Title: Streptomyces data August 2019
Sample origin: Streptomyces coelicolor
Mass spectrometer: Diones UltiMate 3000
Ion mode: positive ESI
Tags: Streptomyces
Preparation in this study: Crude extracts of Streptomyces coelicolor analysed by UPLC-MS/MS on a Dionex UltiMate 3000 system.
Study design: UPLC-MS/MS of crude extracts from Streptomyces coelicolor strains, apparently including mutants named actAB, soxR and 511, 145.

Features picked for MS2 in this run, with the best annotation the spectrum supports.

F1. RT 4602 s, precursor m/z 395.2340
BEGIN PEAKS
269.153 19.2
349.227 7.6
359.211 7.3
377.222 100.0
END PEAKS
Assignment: Ion formula probably C24H31N2O3+.
Assigned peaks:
269.153 C18H21O2+
349.227 C23H29N2O+ (loss of CH2O2)
359.211 C24H27N2O+ (loss of 2 H2O)
377.222 C24H29N2O2+ (loss of H2O)

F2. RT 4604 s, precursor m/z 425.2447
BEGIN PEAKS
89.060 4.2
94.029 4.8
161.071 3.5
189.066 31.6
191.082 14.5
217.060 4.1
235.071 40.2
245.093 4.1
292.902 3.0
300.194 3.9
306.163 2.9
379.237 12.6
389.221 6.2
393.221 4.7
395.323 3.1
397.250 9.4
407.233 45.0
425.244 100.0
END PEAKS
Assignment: Best formula C25H32N2O4 as [M+H]+; not identified further.
Assigned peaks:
94.029 C5H4NO+
161.071 C9H9N2O+
189.066 C10H9N2O2+
191.082 C10H11N2O2+
235.071 C11H11N2O4+
245.093 C13H13N2O3+
379.237 C24H31N2O2+ (loss of CH2O2)
389.221 C25H29N2O2+ (loss of 2 H2O)
397.250 C24H33N2O3+ (loss of CO)
407.233 C25H31N2O3+ (loss of H2O)
425.244 C25H33N2O4+ (precursor)

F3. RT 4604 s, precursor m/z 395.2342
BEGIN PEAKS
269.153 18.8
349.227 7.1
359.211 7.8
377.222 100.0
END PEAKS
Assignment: Ion formula probably C24H31N2O3+.
Assigned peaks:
269.153 C18H21O2+
349.227 C23H29N2O+ (loss of CH2O2)
359.211 C24H27N2O+ (loss of 2 H2O)
377.222 C24H29N2O2+ (loss of H2O)

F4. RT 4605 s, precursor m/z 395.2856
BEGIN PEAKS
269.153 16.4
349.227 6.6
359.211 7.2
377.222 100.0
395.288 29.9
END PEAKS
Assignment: Unassigned.

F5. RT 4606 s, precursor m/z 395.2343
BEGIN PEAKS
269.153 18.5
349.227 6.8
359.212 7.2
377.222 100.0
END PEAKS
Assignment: Ion formula probably C24H31N2O3+.
Assigned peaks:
269.153 C18H21O2+
349.227 C23H29N2O+ (loss of CH2O2)
359.212 C24H27N2O+ (loss of 2 H2O)
377.222 C24H29N2O2+ (loss of H2O)

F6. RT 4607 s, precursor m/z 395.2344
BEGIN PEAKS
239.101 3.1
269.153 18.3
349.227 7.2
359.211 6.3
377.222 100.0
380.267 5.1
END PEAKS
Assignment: Ion formula probably C24H31N2O3+.
Assigned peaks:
269.153 C18H21O2+
349.227 C23H29N2O+ (loss of CH2O2)
359.211 C24H27N2O+ (loss of 2 H2O)
377.222 C24H29N2O2+ (loss of H2O)

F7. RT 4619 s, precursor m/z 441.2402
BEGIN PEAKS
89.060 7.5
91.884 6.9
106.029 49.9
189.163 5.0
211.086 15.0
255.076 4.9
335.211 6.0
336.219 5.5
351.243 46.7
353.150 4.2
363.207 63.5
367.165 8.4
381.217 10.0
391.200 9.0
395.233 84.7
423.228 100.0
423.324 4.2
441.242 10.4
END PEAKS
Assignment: Ion C25H33N2O5+, likely [M+H]+ of C25H32N2O5; structure open.
Assigned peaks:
106.029 C6H4NO+
189.163 C14H21+
211.086 C13H11N2O+
255.076 C14H11N2O3+
336.219 C19H30NO4+
351.243 C23H31N2O+ (loss of C2H2O4)
353.150 C20H21N2O4+ (loss of C5H12O)
363.207 C23H27N2O2+ (loss of C2H6O3)
367.165 C21H23N2O4+ (loss of C4H10O)
381.217 C23H29N2O3+ (loss of C2H4O2)
395.233 C24H31N2O3+ (loss of CH2O2)
423.228 C25H31N2O4+ (loss of H2O)
441.242 C25H33N2O5+ (precursor)

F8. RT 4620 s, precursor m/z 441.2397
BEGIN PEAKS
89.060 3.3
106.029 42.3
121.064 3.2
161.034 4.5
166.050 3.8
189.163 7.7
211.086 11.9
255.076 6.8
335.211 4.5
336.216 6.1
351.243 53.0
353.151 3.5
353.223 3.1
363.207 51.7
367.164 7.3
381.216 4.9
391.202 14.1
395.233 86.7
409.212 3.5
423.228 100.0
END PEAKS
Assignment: Ion C25H33N2O5+, likely [M+H]+ of C25H32N2O5; structure open.
Assigned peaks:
106.029 C6H4NO+
161.034 C8H5N2O2+
189.163 C14H21+
211.086 C13H11N2O+
255.076 C14H11N2O3+
335.211 C22H27N2O+
336.216 C19H30NO4+
351.243 C23H31N2O+ (loss of C2H2O4)
363.207 C23H27N2O2+ (loss of C2H6O3)
391.202 C24H27N2O3+ (loss of CH6O2)
395.233 C24H31N2O3+ (loss of CH2O2)
423.228 C25H31N2O4+ (loss of H2O)

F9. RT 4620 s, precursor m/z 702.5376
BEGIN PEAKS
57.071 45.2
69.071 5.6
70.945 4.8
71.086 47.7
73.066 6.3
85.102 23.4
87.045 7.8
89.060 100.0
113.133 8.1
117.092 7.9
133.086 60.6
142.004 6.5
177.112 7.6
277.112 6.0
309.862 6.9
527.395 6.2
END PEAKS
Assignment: Ion C35H76NO12+, likely [M+NH4]+ of C35H72O12; structure open. Likely class: Organooxygen compounds.
Ranked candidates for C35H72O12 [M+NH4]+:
CCCCCCCCCCCCCOCCOCCOCCOCCOCCOCCOCCOCCOCCOCCOCCO (30%)
CC(C)CCCCCCCCCCOCCOCCOCCOCCOCCOCCOCCOCCOCCOCCOCCO (8%)
other (62%)
Assigned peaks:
57.071 C4H9+
71.086 C5H11+
73.066 C4H9O+
85.102 C6H13+
87.045 C4H7O2+
89.060 C4H9O2+
113.133 C8H17+
117.092 C6H13O2+
133.086 C6H13O3+
177.112 C8H17O4+

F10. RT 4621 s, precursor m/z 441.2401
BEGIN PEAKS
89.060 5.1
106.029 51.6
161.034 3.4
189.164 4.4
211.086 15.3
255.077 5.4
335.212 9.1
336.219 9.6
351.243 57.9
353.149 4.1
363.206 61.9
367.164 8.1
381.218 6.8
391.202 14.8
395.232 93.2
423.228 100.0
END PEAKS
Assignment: Ion C25H33N2O5+, likely [M+H]+ of C25H32N2O5; structure open.
Assigned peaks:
106.029 C6H4NO+
189.164 C14H21+
211.086 C13H11N2O+
255.077 C14H11N2O3+
335.212 C22H27N2O+
336.219 C19H30NO4+
351.243 C23H31N2O+ (loss of C2H2O4)
353.149 C20H21N2O4+ (loss of C5H12O)
363.206 C23H27N2O2+ (loss of C2H6O3)
381.218 C23H29N2O3+ (loss of C2H4O2)
391.202 C24H27N2O3+ (loss of CH6O2)
395.232 C24H31N2O3+ (loss of CH2O2)
423.228 C25H31N2O4+ (loss of H2O)

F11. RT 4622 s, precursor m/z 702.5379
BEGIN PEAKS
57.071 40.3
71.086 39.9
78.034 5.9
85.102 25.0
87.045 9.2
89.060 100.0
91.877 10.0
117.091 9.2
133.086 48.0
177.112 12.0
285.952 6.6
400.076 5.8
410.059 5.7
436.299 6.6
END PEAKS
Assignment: Ion C35H76NO12+, likely [M+NH4]+ of C35H72O12; structure open.
Ranked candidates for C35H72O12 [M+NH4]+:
CCCCCCCCCCCCCOCCOCCOCCOCCOCCOCCOCCOCCOCCOCCOCCO (30%)
CC(C)CCCCCCCCCCOCCOCCOCCOCCOCCOCCOCCOCCOCCOCCOCCO (8%)
other (62%)
Assigned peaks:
57.071 C4H9+
71.086 C5H11+
85.102 C6H13+
87.045 C4H7O2+
89.060 C4H9O2+
117.091 C6H13O2+
133.086 C6H13O3+
177.112 C8H17O4+

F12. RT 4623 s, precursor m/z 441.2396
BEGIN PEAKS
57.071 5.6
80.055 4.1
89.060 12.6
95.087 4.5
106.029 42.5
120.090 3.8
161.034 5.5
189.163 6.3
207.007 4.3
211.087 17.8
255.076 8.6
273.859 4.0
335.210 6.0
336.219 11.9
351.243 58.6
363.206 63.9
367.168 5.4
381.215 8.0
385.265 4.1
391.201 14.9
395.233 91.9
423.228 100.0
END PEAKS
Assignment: Ion C25H33N2O5+, likely [M+H]+ of C25H32N2O5; structure open.
Assigned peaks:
57.071 C4H9+
95.087 C7H11+
106.029 C6H4NO+
161.034 C8H5N2O2+
211.087 C13H11N2O+
255.076 C14H11N2O3+
336.219 C19H30NO4+
351.243 C23H31N2O+ (loss of C2H2O4)
363.206 C23H27N2O2+ (loss of C2H6O3)
367.168 C21H23N2O4+ (loss of C4H10O)
391.201 C24H27N2O3+ (loss of CH6O2)
395.233 C24H31N2O3+ (loss of CH2O2)
423.228 C25H31N2O4+ (loss of H2O)
